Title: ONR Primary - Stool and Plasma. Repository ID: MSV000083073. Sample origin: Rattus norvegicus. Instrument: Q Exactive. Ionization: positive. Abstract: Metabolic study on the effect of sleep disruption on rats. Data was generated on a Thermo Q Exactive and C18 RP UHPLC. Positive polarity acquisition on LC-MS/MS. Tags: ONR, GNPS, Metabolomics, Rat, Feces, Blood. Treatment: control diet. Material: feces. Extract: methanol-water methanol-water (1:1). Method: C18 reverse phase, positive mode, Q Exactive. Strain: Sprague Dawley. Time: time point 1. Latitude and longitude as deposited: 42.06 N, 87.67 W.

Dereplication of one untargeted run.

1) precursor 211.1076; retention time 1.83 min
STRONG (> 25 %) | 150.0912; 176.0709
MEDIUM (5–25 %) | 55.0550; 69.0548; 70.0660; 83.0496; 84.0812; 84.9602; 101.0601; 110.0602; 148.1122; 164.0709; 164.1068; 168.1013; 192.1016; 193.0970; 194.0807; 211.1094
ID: Composition C10H15N2O3+; not identified further. Confidence 1.00.
Annotated peaks: 211.1094 = precursor; 194.0807 = C10H12NO3+ (NH3 lost); 193.0970 = C10H13N2O2+ (H2O lost); 176.0709 = C10H10NO2+ (H2O + NH3 lost); 168.1013 = C9H14NO2+ (HNCO lost); 164.0709 = C9H10NO2+ (CH5NO lost); 150.0912 = C9H12NO+ (CH3NO2 lost); 110.0602 = C6H8NO+ (C4H7NO2 lost); 101.0601 = C5H9O2+ (C5H6N2O lost); 84.0812 = C5H10N+ (C5H5NO3 lost); 83.0496 = C5H7O+ (C5H8N2O2 lost); 70.0660 = C4H8N+ (C6H7NO3 lost); 55.0550 = C4H7+ (C6H8N2O3 lost)

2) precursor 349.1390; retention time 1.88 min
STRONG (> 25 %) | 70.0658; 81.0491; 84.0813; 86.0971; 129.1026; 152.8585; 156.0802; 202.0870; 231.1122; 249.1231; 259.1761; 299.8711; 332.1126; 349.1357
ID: Best ion formula, uncertain: C17H21N2O6+. Confidence 0.56.
Annotated peaks: 332.1126 = C17H18NO6+ (NH3 lost); 249.1231 = C13H17N2O3+ (C4H4O3 lost); 231.1122 = C13H15N2O2+ (C4H6O4 lost); 202.0870 = C12H12NO2+ (C5H9NO4 lost); 156.0802 = C11H10N+ (C6H11NO6 lost); 129.1026 = C6H13N2O+; 86.0971 = C5H12N+; 84.0813 = C5H10N+; 70.0658 = C4H8N+

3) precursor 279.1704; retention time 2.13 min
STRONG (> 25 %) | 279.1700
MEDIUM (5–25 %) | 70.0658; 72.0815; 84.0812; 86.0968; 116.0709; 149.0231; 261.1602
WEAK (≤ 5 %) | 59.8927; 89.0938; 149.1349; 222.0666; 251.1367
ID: Best ion formula, uncertain: C15H23N2O3+. Confidence 0.53.
Annotated peaks: 279.1700 = precursor; 261.1602 = C15H21N2O2+ (H2O lost); 149.0231 = C8H5O3+ (C7H18N2 lost); 116.0709 = C5H10NO2+ (C10H13NO lost); 86.0968 = C5H12N+ (C10H11NO3 lost); 84.0812 = C5H10N+ (C10H13NO3 lost); 72.0815 = C4H10N+; 70.0658 = C4H8N+

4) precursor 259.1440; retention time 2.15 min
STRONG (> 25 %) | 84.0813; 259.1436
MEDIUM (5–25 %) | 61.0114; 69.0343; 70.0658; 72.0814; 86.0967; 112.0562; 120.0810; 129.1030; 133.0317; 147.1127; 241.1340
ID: Formula only (level 4): C15H18N2O2, [M+H]+.
Annotated peaks: 259.1436 = precursor; 241.1340 = C15H17N2O+ (H2O lost); 129.1030 = C6H13N2O+ (C9H6O lost); 120.0810 = C8H10N+ (C7H9NO2 lost); 86.0967 = C5H12N+ (C10H7NO2 lost); 84.0813 = C5H10N+ (C10H9NO2 lost); 72.0814 = C4H10N+ (C11H9NO2 lost); 70.0658 = C4H8N+ (C11H11NO2 lost); 69.0343 = C4H5O+ (C11H14N2O lost)

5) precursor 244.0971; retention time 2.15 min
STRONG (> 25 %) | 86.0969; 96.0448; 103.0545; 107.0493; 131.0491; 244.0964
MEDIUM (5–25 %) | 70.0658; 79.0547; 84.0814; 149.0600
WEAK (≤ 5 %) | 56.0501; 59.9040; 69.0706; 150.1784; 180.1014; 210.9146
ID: Composition C14H14NO3+; not identified further. Confidence 0.94.
Annotated peaks: 244.0964 = precursor; 149.0600 = C9H9O2+ (C5H5NO lost); 131.0491 = C9H7O+ (C5H7NO2 lost); 107.0493 = C7H7O+ (C7H7NO2 lost); 103.0545 = C8H7+ (C6H7NO3 lost); 96.0448 = C5H6NO+ (C9H8O2 lost); 79.0547 = C6H7+ (C8H7NO3 lost); 70.0658 = C4H8N+ (C10H6O3 lost); 69.0706 = C5H9+ (C9H5NO3 lost)
Ranked candidates for C14H14NO3 [M]+: 2-(3-hydroxypyridin-1-ium-1-yl)-3-phenylpropanoate, O=C(O)C(Cc1ccccc1)[n+]1cccc(O)c1: 30%; none of these: 70%

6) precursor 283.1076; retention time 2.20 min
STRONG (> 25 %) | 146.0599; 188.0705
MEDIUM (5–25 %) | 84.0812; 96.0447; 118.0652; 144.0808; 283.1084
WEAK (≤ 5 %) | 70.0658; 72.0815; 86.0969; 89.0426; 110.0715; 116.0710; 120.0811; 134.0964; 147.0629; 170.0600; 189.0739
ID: Composition C16H15N2O3+; not identified further. Confidence 0.94.
Annotated peaks: 283.1084 = precursor; 188.0705 = C11H10NO2+ (C5H5NO lost); 146.0599 = C9H8NO+ (C7H7NO2 lost); 144.0808 = C10H10N+ (C6H5NO3 lost); 118.0652 = C8H8N+ (C8H7NO3 lost); 96.0447 = C5H6NO+ (C11H9NO2 lost)
Ranked candidates for C16H15N2O3 [M]+: O=C(O)C(Cc1c[nH]c2ccccc12)[n+]1cccc(O)c1 (in silico): 23%; none of these: 77%

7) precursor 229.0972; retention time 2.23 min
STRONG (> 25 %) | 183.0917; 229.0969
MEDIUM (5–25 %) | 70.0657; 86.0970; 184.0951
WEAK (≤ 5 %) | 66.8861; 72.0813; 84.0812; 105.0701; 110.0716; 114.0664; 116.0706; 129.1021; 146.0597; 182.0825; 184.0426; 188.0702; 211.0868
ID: Best ion formula, uncertain: C13H13N2O2+. Confidence 0.76.
Annotated peaks: 229.0969 = precursor; 188.0702 = C11H10NO2+ (C2H3N lost); 183.0917 = C12H11N2+ (CH2O2 lost); 70.0657 = C4H8N+ (C9H5NO2 lost)
Ranked candidates for C13H12N2O2 [M+H]+: CC1=NC(C(=O)O)Cc2c1[nH]c1ccccc21: 32%; none of these: 68%

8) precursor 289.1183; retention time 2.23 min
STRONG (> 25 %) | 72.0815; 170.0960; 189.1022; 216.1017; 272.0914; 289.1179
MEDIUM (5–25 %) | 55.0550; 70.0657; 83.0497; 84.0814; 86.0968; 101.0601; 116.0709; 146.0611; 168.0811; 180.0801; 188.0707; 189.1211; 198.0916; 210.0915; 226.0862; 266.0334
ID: Likely formula C15H16N2O4 ([M+H]+, ion C15H17N2O4+). Confidence 0.90.
Annotated peaks: 289.1179 = precursor; 272.0914 = C15H14NO4+ (NH3 lost); 226.0862 = C14H12NO2+ (CH5NO2 lost); 216.1017 = C13H14NO2+ (C2H3NO2 lost); 210.0915 = C14H12NO+ (CH5NO3 lost); 198.0916 = C13H12NO+ (C2H5NO3 lost); 189.1022 = C11H13N2O+ (C4H4O3 lost); 188.0707 = C11H10NO2+ (C4H7NO2 lost); 180.0801 = C13H10N+ (C2H7NO4 lost); 170.0960 = C12H12N+ (C3H5NO4 lost); 168.0811 = C12H10N+ (C3H7NO4 lost); 146.0611 = C9H8NO+ (C6H9NO3 lost); 116.0709 = C5H10NO2+ (C10H7NO2 lost); 101.0601 = C5H9O2+ (C10H8N2O2 lost); 86.0968 = C5H12N+; 84.0814 = C5H10N+; 83.0497 = C5H7O+; 72.0815 = C4H10N+; 70.0657 = C4H8N+; 55.0550 = C4H7+
Ranked candidates for C15H16N2O4 [M+H]+: O=C(O)CCC1NC(C(=O)O)Cc2c1[nH]c1ccccc21: 27%; none of these: 73%

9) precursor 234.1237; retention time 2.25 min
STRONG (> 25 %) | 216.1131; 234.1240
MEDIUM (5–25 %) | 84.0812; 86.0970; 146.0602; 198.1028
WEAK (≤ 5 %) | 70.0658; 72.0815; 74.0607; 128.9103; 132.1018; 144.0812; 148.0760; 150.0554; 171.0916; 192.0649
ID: Best ion formula, uncertain: C12H16N3O2+. Confidence 0.82.
Annotated peaks: 234.1240 = precursor; 216.1131 = C12H14N3O+ (H2O lost); 198.1028 = C12H12N3+ (2 H2O lost); 171.0916 = C11H11N2+ (CH5NO2 lost); 150.0554 = C8H8NO2+ (C4H8N2 lost); 148.0760 = C9H10NO+ (C3H6N2O lost); 146.0602 = C9H8NO+ (C3H8N2O lost); 144.0812 = C10H10N+ (C2H6N2O2 lost); 86.0970 = C5H12N+ (C7H4N2O2 lost); 84.0812 = C5H10N+ (C7H6N2O2 lost); 74.0607 = C3H8NO+ (C9H8N2O lost); 72.0815 = C4H10N+ (C8H6N2O2 lost); 70.0658 = C4H8N+ (C8H8N2O2 lost)

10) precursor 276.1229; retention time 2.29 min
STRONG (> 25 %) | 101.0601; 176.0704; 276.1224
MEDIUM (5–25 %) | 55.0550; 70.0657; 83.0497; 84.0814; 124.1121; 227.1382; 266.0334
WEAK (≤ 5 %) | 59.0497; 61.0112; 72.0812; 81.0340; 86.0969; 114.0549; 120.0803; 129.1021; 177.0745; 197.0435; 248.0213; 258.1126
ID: Best ion formula, uncertain: C15H18NO4+. Confidence 0.70.
Annotated peaks: 276.1224 = precursor; 176.0704 = C10H10NO2+ (C5H8O2 lost); 124.1121 = C8H14N+ (C7H4O4 lost); 120.0803 = C8H10N+ (C7H8O4 lost); 101.0601 = C5H9O2+ (C10H9NO2 lost); 86.0969 = C5H12N+ (C10H6O4 lost); 84.0814 = C5H10N+ (C10H8O4 lost); 83.0497 = C5H7O+ (C10H11NO3 lost); 70.0657 = C4H8N+; 59.0497 = C3H7O+; 55.0550 = C4H7+

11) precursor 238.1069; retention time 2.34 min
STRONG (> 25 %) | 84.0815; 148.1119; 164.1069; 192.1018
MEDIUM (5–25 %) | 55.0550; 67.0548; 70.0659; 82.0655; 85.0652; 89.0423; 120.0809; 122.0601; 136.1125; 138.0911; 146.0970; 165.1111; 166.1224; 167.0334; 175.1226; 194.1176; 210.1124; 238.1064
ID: Likely formula C12H15NO4 ([M+H]+, ion C12H16NO4+). Confidence 0.74.
Annotated peaks: 238.1064 = precursor; 210.1124 = C11H16NO3+ (CO lost); 194.1176 = C11H16NO2+ (CO2 lost); 192.1018 = C11H14NO2+ (CH2O2 lost); 167.0334 = C8H7O4+ (C4H9N lost); 166.1224 = C10H16NO+ (C2O3 lost); 164.1069 = C10H14NO+ (C2H2O3 lost); 148.1119 = C10H14N+ (C2H2O4 lost); 146.0970 = C10H12N+ (C2H4O4 lost); 138.0911 = C8H12NO+ (C4H4O3 lost); 136.1125 = C9H14N+ (C3H2O4 lost); 122.0601 = C7H8NO+ (C5H8O3 lost); 120.0809 = C8H10N+ (C4H6O4 lost); 85.0652 = C5H9O+ (C7H7NO3 lost); 84.0815 = C5H10N+ (C7H6O4 lost); 82.0655 = C5H8N+ (C7H8O4 lost); 70.0659 = C4H8N+ (C8H8O4 lost); 67.0548 = C5H7+ (C7H9NO4 lost); 55.0550 = C4H7+ (C8H9NO4 lost)

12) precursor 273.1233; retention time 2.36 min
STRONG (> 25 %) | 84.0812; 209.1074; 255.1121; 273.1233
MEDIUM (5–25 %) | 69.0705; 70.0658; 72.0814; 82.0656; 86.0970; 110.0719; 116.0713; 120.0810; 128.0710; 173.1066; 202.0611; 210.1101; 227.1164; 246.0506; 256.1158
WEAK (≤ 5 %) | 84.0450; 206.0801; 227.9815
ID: Composition C15H17N2O3+; not identified further. Confidence 0.97.
Annotated peaks: 273.1233 = precursor; 255.1121 = C15H15N2O2+ (H2O lost); 209.1074 = C14H13N2+ (CH2O2 + H2O lost); 128.0710 = C6H10NO2+ (C9H7NO lost); 120.0810 = C8H10N+ (C7H7NO3 lost); 116.0713 = C5H10NO2+ (C10H7NO lost); 86.0970 = C5H12N+ (C10H5NO3 lost); 84.0812 = C5H10N+ (C10H7NO3 lost); 84.0450 = C4H6NO+ (C11H11NO2 lost); 82.0656 = C5H8N+ (C10H9NO3 lost); 72.0814 = C4H10N+; 70.0658 = C4H8N+; 69.0705 = C5H9+

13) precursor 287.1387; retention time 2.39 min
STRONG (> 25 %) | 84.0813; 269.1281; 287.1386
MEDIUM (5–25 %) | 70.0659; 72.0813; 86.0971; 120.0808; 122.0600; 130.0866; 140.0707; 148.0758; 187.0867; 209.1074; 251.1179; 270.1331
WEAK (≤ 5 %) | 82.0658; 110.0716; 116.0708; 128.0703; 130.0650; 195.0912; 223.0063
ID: Best ion formula, uncertain: C16H19N2O3+. May be an in-source fragment. Confidence 0.62.
Annotated peaks: 287.1386 = precursor; 269.1281 = C16H17N2O2+ (H2O lost); 251.1179 = C16H15N2O+ (2 H2O lost); 209.1074 = C14H13N2+ (C2H6O3 lost); 187.0867 = C11H11N2O+ (C5H8O2 lost); 148.0758 = C9H10NO+ (C7H9NO2 lost); 140.0707 = C7H10NO2+ (C9H9NO lost); 130.0866 = C6H12NO2+ (C10H7NO lost); 130.0650 = C9H8N+ (C7H11NO3 lost); 122.0600 = C7H8NO+ (C9H11NO2 lost); 120.0808 = C8H10N+ (C8H9NO3 lost); 116.0708 = C5H10NO2+ (C11H9NO lost); 86.0971 = C5H12N+; 84.0813 = C5H10N+; 72.0813 = C4H10N+; 70.0659 = C4H8N+

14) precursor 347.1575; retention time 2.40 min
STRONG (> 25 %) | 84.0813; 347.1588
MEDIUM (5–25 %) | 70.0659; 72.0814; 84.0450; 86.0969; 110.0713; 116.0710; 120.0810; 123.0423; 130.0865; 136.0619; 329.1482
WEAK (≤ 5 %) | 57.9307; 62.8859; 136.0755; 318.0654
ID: Composition C16H24N2NaO5+; not identified further. This ion alone may not settle the call. Confidence 0.91.
Annotated peaks: 347.1588 = precursor; 329.1482 = C16H22N2NaO4+ (H2O lost); 136.0755 = C8H10NO+; 130.0865 = C6H12NO2+; 123.0423 = C5H8NaO2+; 120.0810 = C8H10N+; 116.0710 = C5H10NO2+; 86.0969 = C5H12N+; 84.0813 = C5H10N+; 84.0450 = C4H6NO+; 72.0814 = C4H10N+; 70.0659 = C4H8N+

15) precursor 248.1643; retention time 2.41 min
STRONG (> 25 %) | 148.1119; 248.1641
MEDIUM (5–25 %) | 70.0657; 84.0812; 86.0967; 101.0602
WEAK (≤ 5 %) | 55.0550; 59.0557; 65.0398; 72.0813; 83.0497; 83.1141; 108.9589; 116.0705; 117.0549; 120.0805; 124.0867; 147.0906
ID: Composition C15H22NO2+; not identified further. Confidence 1.00.
Annotated peaks: 248.1641 = precursor; 148.1119 = C10H14N+ (C5H8O2 lost); 120.0805 = C8H10N+ (C7H12O2 lost); 116.0705 = C5H10NO2+ (C10H12 lost); 101.0602 = C5H9O2+ (C10H13N lost); 86.0967 = C5H12N+ (C10H10O2 lost); 84.0812 = C5H10N+ (C10H12O2 lost); 83.0497 = C5H7O+ (C10H15NO lost); 72.0813 = C4H10N+ (C11H12O2 lost); 70.0657 = C4H8N+ (C11H14O2 lost); 55.0550 = C4H7+ (C11H15NO2 lost)

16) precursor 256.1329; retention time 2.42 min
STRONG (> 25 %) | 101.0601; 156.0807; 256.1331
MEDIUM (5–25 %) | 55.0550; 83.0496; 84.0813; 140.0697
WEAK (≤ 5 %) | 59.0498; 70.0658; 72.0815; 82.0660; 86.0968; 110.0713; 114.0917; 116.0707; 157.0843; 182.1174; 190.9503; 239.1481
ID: Likely formula C16H18NO2 ([M]+, ion C16H18NO2+). Confidence 0.93.
Annotated peaks: 256.1331 = precursor; 156.0807 = C11H10N+ (C5H8O2 lost); 101.0601 = C5H9O2+ (C11H9N lost); 84.0813 = C5H10N+ (C11H8O2 lost); 83.0496 = C5H7O+ (C11H11NO lost); 70.0658 = C4H8N+ (C12H10O2 lost); 55.0550 = C4H7+
Ranked candidates for C16H18NO2 [M]+: O=C(O)CCCC[n+]1ccc(-c2ccccc2)cc1 (in silico): 18%; O=C(O)CCCC[n+]1cccc(-c2ccccc2)c1 (in silico): 3%; none of these: 79%

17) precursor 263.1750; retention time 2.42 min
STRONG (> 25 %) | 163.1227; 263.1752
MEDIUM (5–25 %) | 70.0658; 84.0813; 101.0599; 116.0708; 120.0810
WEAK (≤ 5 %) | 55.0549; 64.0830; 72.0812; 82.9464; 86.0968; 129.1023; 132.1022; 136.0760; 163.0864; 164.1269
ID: Composition C15H23N2O2+; not identified further. Confidence 0.96.
Annotated peaks: 263.1752 = precursor; 163.1227 = C10H15N2+ (C5H8O2 lost); 163.0864 = C9H11N2O+ (C6H12O lost); 136.0760 = C8H10NO+ (C7H13NO lost); 132.1022 = C6H14NO2+ (C9H9N lost); 129.1023 = C6H13N2O+ (C9H10O lost); 120.0810 = C8H10N+ (C7H13NO2 lost); 116.0708 = C5H10NO2+ (C10H13N lost); 101.0599 = C5H9O2+ (C10H14N2 lost); 86.0968 = C5H12N+ (C10H11NO2 lost); 84.0813 = C5H10N+ (C10H13NO2 lost); 72.0812 = C4H10N+ (C11H13NO2 lost); 70.0658 = C4H8N+ (C11H15NO2 lost); 55.0549 = C4H7+
Ranked candidates: CN1CCCC1c1ccc[n+](CCCCC(=O)O)c1 as [M]+ (in silico): 10%; 5-hydroxy-1-(4-phenylpiperazin-1-yl)pentan-1-one, O=C(CCCCO)N1CCN(c2ccccc2)CC1 as [M+H]+: 5%; O=C(CCCCO)N1CCCCC1c1cccnc1 as [M+H]+ (in silico): 3%; none of these: 82%

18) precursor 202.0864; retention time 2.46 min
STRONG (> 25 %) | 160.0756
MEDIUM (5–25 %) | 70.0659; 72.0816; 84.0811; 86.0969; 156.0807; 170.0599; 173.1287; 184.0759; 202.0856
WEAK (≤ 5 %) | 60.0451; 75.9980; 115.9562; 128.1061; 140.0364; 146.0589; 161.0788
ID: Composition C12H12NO2+; not identified further. Confidence 0.99.
Annotated peaks: 202.0856 = precursor; 184.0759 = C12H10NO+ (H2O lost); 170.0599 = C11H8NO+ (CH4O lost); 160.0756 = C10H10NO+ (C2H2O lost); 156.0807 = C11H10N+ (CH2O2 lost); 70.0659 = C4H8N+ (C8H4O2 lost); 60.0451 = C2H6NO+ (C10H6O lost)

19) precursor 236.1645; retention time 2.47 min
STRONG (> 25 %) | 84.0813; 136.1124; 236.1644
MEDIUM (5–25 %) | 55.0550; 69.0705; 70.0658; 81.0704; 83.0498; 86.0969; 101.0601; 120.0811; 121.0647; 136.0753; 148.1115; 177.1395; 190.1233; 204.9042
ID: Composition C14H22NO2+; not identified further. Confidence 0.99.
Annotated peaks: 236.1644 = precursor; 190.1233 = C12H16NO+ (C2H6O lost); 148.1115 = C10H14N+ (C4H8O2 lost); 136.1124 = C9H14N+ (C5H8O2 lost); 136.0753 = C8H10NO+ (C6H12O lost); 121.0647 = C8H9O+ (C6H13NO lost); 120.0811 = C8H10N+ (C6H12O2 lost); 101.0601 = C5H9O2+ (C9H13N lost); 86.0969 = C5H12N+ (C9H10O2 lost); 84.0813 = C5H10N+ (C9H12O2 lost); 83.0498 = C5H7O+ (C9H15NO lost); 81.0704 = C6H9+ (C8H13NO2 lost); 70.0658 = C4H8N+ (C10H14O2 lost); 69.0705 = C5H9+ (C9H13NO2 lost); 55.0550 = C4H7+ (C10H15NO2 lost)

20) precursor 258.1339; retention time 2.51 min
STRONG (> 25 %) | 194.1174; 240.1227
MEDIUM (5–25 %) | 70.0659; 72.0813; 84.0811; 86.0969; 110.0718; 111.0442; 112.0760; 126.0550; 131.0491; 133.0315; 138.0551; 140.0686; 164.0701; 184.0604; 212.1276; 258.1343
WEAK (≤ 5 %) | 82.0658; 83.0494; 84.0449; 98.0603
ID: Best ion formula, uncertain: C12H20NO5+. This ion alone may not settle the call. Confidence 0.83.
Annotated peaks: 258.1343 = precursor; 240.1227 = C12H18NO4+ (H2O lost); 212.1276 = C11H18NO3+ (CH2O2 lost); 194.1174 = C11H16NO2+ (CH2O2 + H2O lost); 184.0604 = C8H10NO4+ (C4H10O lost); 164.0701 = C9H10NO2+ (C3H10O3 lost); 138.0551 = C7H8NO2+ (C5H12O3 lost); 131.0491 = C9H7O+ (C3H13NO4 lost); 126.0550 = C6H8NO2+ (C6H12O3 lost); 112.0760 = C6H10NO+ (C6H10O4 lost); 111.0442 = C6H7O2+ (C6H13NO3 lost); 98.0603 = C5H8NO+ (C7H12O4 lost); 86.0969 = C5H12N+ (C7H8O5 lost); 84.0811 = C5H10N+ (C7H10O5 lost); 84.0449 = C4H6NO+ (C8H14O4 lost); 83.0494 = C5H7O+ (C7H13NO4 lost); 72.0813 = C4H10N+ (C8H10O5 lost); 70.0659 = C4H8N+ (C8H12O5 lost)
